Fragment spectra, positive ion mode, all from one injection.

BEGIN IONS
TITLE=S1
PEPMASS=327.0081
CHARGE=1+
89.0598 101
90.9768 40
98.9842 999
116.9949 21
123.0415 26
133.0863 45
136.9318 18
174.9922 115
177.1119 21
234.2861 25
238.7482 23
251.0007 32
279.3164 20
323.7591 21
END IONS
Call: Ion formula C9H19Cl3O4P+; adduct and structure open. Estimated probability 0.98. RT 6.5 min.
Chance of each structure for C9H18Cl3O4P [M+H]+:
Tris(1-chloro-2-propyl)phosphate, CC(CCl)OP(=O)(OC(C)CCl)OC(C)CCl 28%
bis(1-chloropropan-2-yl) 2-chloropropyl phosphate, CC(Cl)COP(=O)(OC(C)CCl)OC(C)CCl 5%
Tris(2-chloropropyl) phosphate, CC(Cl)COP(=O)(OCC(C)Cl)OCC(C)Cl 4%
none of these 63%

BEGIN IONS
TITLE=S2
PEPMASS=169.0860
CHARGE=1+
69.0338 192 C4H5O+
81.0700 424 C6H9+ (C3H4O3 lost)
84.9599 116
85.0650 138 C5H9O+ (C4H4O2 lost)
89.0597 188 C4H9O2+ (C5H4O lost)
99.0807 120 C6H11O+ (C3H2O2 lost)
100.1120 207
109.0649 999 C7H9O+ (C2H4O2 lost)
111.0442 892 C6H7O2+ (C3H6O lost)
123.0806 627 C8H11O+ (CH2O2 lost)
124.1123 233
125.1076 372
127.0755 437 C7H11O2+ (C2H2O lost)
128.0197 165
140.1315 110
146.0301 303
151.0756 171 C9H11O2+ (H2O lost)
169.0860 464 C9H13O3+ (precursor)
END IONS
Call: Ion C9H13O3+, likely [M+H]+ of C9H12O3; structure open. Estimated probability 0.91. RT 3.3 min.
Chance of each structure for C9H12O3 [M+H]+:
3,5-dimethyl-5-(2-oxopropyl)furan-2-one, CC(=O)CC1(C)C=C(C)C(=O)O1 12%
3-methyl-2-(3-oxobutyl)-2H-furan-5-one, CC(=O)CCC1OC(=O)C=C1C 9%
2-(3-oxobutyl)cyclopentane-1,3-dione, CC(=O)CCC1C(=O)CCC1=O 4%
CC(=O)CCC1=C(C)COC1=O (in silico) 4%
none of these 71%

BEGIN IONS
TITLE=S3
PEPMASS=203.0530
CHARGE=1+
56.8975 38
59.0507 48
60.9315 39
71.9826 46
84.9120 49
109.0108 84 C6H5S+ (C6H6O lost)
109.0648 115
125.0059 189 C6H5OS+ (C6H6 lost)
128.9509 54
148.9162 48
169.0862 68
186.0502 243 C12H10S+•
203.0529 999 C12H11OS+ (precursor)
END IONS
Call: [M+H]+ of C12H10OS: Diphenylsulfoxide, [O-][S+](c1ccccc1)c1ccccc1. Estimated probability 0.95. RT 4.8 min.
Chance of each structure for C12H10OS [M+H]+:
Diphenylsulfoxide, [O-][S+](c1ccccc1)c1ccccc1 95%
none of these 5%

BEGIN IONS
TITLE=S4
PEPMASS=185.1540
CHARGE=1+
69.0702 151 C5H9+
72.0811 134
81.0701 142 C6H9+
83.0857 135 C6H11+
84.9598 495
85.0649 285 C5H9O+
107.0856 212 C8H11+ (C3H10O2 lost)
109.1013 275 C8H13+ (C3H8O2 lost)
114.9565 266
115.9644 176
116.9720 178
117.9800 316
119.9753 148
123.1170 999 C9H15+ (C2H6O2 lost)
124.1204 169
149.1325 169 C11H17+ (2 H2O lost)
162.0072 127
167.1431 193 C11H19O+ (H2O lost)
END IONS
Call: Ion C11H21O2+, likely [M+H]+ of C11H20O2; structure open. Estimated probability 0.91. RT 4.9 min.

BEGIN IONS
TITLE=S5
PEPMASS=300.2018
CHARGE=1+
51.0569 55
56.0574 52
62.0332 58
62.0349 62
78.9638 64
83.9453 69
89.0597 999 C4H9O2+
91.8882 65
92.0630 58
133.0860 441 C6H13O3+
145.1691 68
177.1124 142
240.0208 90
253.8889 68
265.1448 64
265.1610 63
283.1749 316 C12H27O7+ (NH3 lost)
291.6892 77
END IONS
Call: Ion formula C12H30NO7+; adduct and structure open. Another ion of the same compound would help confirm this. Estimated probability 0.94. RT 1.0 min.

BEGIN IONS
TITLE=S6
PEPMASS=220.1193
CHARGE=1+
87.0441 156
95.0604 141 C5H7N2+
97.0760 139 C5H9N2+
98.0713 124 C4H8N3+
109.0761 163 C6H9N2+
110.0714 247 C5H8N3+
112.0871 167 C5H10N3+
122.0716 212 C6H8N3+ (C4H6N2O lost)
136.0873 306 C7H10N3+ (C3H4N2O lost)
137.0825 785 C6H9N4+ (C4H5NO lost)
138.1029 156 C7H12N3+ (C3H2N2O lost)
149.0821 154 C7H9N4+ (C3H5NO lost)
161.0822 233 C8H9N4+ (C2H5NO lost)
175.0982 127 C9H11N4+ (CH3NO lost)
177.1140 139
178.1090 296 C8H12N5+ (C2H2O lost)
179.0929 999 C8H11N4O+ (C2H3N lost)
202.1093 154 C10H12N5+ (H2O lost)
END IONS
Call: Tentative composition C10H14N5O+. Estimated probability 0.69. RT 8.1 min.

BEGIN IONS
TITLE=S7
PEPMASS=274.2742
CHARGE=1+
57.0703 135 C4H9+
57.9535 35
59.0076 38
59.0496 202 C3H7O+
71.0857 91 C5H11+
85.1012 128 C6H13+
86.0120 42
107.0707 46
117.0911 45 C6H13O2+
118.8962 54
189.8631 44
196.7914 50
231.9072 52
274.2741 999 C16H36NO2+ (precursor)
END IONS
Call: Ion formula C16H36NO2+; adduct and structure open. Estimated probability 0.99. RT 7.1 min.

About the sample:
Mass spectrometer: Q Exactive
Study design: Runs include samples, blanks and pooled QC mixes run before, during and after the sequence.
Run type: blank
Method: middle of sequence
Dataset: Laboratory UC Berkeley Metabolomics
